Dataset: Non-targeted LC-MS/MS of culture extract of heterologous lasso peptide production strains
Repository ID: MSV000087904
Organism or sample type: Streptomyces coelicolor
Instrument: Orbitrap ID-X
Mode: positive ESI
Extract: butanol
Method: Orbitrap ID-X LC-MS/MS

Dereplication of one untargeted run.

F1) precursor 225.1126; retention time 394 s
• [95.049, 100.0] [C6H7O+]
• [109.101, 83.9] [C8H13+]
• [127.075, 64.3] [C7H11O2+ loss of C5H6O2]
• [99.044, 44.7] [C5H7O2+]
• [67.054, 38.2] [C5H7+]
• [81.070, 37.6] [C6H9+]
• [55.054, 23.4] [C4H7+]
• [83.049, 22.1] [C5H7O+]
• [71.049, 17.1] [C4H7O+]
• [79.054, 14.2] [C6H7+]
• [109.065, 14.0] [C7H9O+]
• [93.070, 13.5] [C7H9+]
• [107.086, 12.4] [C8H11+]
• [69.070, 10.2] [C5H9+]
Assignment: Ion formula C12H17O4+; adduct and structure open.

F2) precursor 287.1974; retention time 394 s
• [130.050, 100.0] [C5H8NO3+]
• [84.044, 48.4] [C4H6NO+]
• [129.066, 28.4] [C5H9N2O2+]
• [81.070, 20.3] [C6H9+]
• [123.117, 19.1] [C9H15+]
• [83.060, 17.8] [C4H7N2+]
• [147.077, 16.7] [C5H11N2O3+]
• [158.154, 9.3] [C9H20NO+]
• [101.071, 6.8] [C4H9N2O+]
• [67.054, 4.2] [C5H7+]
• [57.070, 2.6]
• [102.055, 2.6]
Assignment: C14H27N2O4+; most likely C14H26N2O4 as [M+H]+. No structure assigned. Class: Carboxylic acids and derivatives.

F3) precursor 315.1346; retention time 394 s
• [241.098, 100.0] [C14H13N2O2+ loss of C3H6O2]
• [226.074, 36.7] [C13H10N2O2+•]
• [283.109, 30.6]
• [255.114, 21.7] [C15H15N2O2+ loss of C2H4O2]
• [229.098, 21.5] [C13H13N2O2+ loss of C4H6O2]
• [213.103, 19.6] [C13H13N2O+]
• [240.090, 14.6] [C14H12N2O2+•]
• [227.119, 10.5] [C14H15N2O+ loss of C3H4O3]
• [198.079, 5.4]
• [212.095, 4.8]
• [225.067, 3.6]
• [67.054, 3.3]
• [210.092, 3.3]
• [227.081, 2.4]
Assignment: C17H19N2O4+; most likely C17H18N2O4 as [M+H]+. No structure assigned.

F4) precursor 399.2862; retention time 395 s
• [84.081, 100.0] [C5H10N+]
• [130.086, 57.8] [C6H12NO2+]
• [253.181, 14.5]
• [147.113, 5.8] [C6H15N2O2+]
• [129.103, 5.5] [C6H13N2O+]
• [399.288, 4.6] [C21H39N2O5+ precursor]
• [382.262, 4.6]
• [102.091, 2.9]
• [86.097, 2.9]
• [81.070, 2.8] [C6H9+]
• [69.070, 2.5] [C5H9+]
• [70.065, 2.5]
• [201.125, 2.2]
• [111.044, 2.2] [C6H7O2+]
Assignment: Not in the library, but it fragments like FA 14:1 amide of lysine offset by +43.9898 = +CO2. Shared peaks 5, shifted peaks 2. Ion C21H39N2O5+, neutral C21H38N2O5. Probably a carboxyl group added; the site is not known. Treat the relationship as a lead only.

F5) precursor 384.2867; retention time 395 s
• [70.065, 100.0] [C4H8N+]
• [285.217, 41.7] [C15H29N2O3+ loss of C5H9NO]
• [188.165, 15.1] [C10H22NO2+]
• [169.134, 13.5] [C9H17N2O+]
• [72.081, 11.0] [C4H10N+]
• [86.096, 8.2] [C5H12N+]
• [197.128, 5.9] [C10H17N2O2+]
• [183.149, 5.1] [C10H19N2O+]
• [98.060, 2.9]
• [84.081, 2.6]
Assignment: C20H38N3O4+; most likely C20H37N3O4 as [M+H]+. No structure assigned.

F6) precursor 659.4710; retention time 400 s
• [201.124, 100.0] [C9H17N2O3+]
• [659.470, 28.5] [C32H63N6O8+ precursor]
• [319.235, 27.2] [C14H31N4O4+]
• [341.244, 23.7]
• [84.081, 21.5] [C5H10N+]
• [401.241, 16.5] [C18H33N4O6+]
• [102.091, 9.0] [C5H12NO+]
• [165.102, 7.9] [C9H13N2O+]
• [183.113, 6.6] [C9H15N2O2+]
• [154.086, 5.4] [C8H12NO2+]
• [100.039, 5.1] [C4H6NO2+]
• [242.212, 4.4] [C14H28NO2+]
• [541.360, 3.7]
• [459.354, 2.9]
Assignment: C32H63N6O8+; most likely C32H62N6O8 as [M+H]+. No structure assigned.
Candidates for C32H62N6O8 [M+H]+, with the chance of each: CCC(C)CCCCC(=O)N(O)CCCCCNC(=O)CCC(=O)N(O)CCCCCNC(=O)CCC(=O)N(O)CCCCCN, p=0.30 | CC(C)CCCCCC(=O)N(O)CCCCCNC(=O)CCC(=O)N(O)CCCCCNC(=O)CCC(=O)N(O)CCCCCN (in silico), p=0.03 | something else, p=0.67

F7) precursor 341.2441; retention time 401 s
• [201.124, 100.0] [C9H17N2O3+]
• [84.081, 94.1] [C5H10N+]
• [102.091, 66.9] [C5H12NO+]
• [100.039, 39.3] [C4H6NO2+]
• [81.070, 36.6] [C6H9+]
• [123.117, 33.9] [C9H15+]
• [165.102, 19.8] [C9H13N2O+]
• [242.212, 17.2] [C14H28NO2+ loss of C4H5NO2]
• [154.086, 16.3] [C8H12NO2+]
• [67.054, 12.3] [C5H7+]
• [138.091, 10.9] [C8H12NO+]
• [137.107, 9.6] [C8H13N2+]
• [69.070, 9.2] [C5H9+]
• [112.039, 6.3] [C5H6NO2+]
Assignment: Ion formula C18H33N2O4+; adduct and structure open. Possibly an in-source product of F6.

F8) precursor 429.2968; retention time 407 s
• [126.091, 100.0] [C7H12NO+]
• [84.080, 93.9] [C5H10N+]
• [429.297, 22.9] [C22H41N2O6+ precursor]
• [129.102, 14.1] [C6H13N2O+]
• [411.286, 6.7] [C22H39N2O5+ loss of H2O]
• [352.249, 5.6] [C20H34NO4+ loss of C2H7NO2]
• [189.123, 3.8]
• [112.075, 2.8]
• [171.113, 2.2]
• [130.086, 2.2]
• [287.161, 2.1]
Assignment: C22H41N2O6+; most likely C22H40N2O6 as [M+H]+. No structure assigned. Class: Carboxylic acids and derivatives.
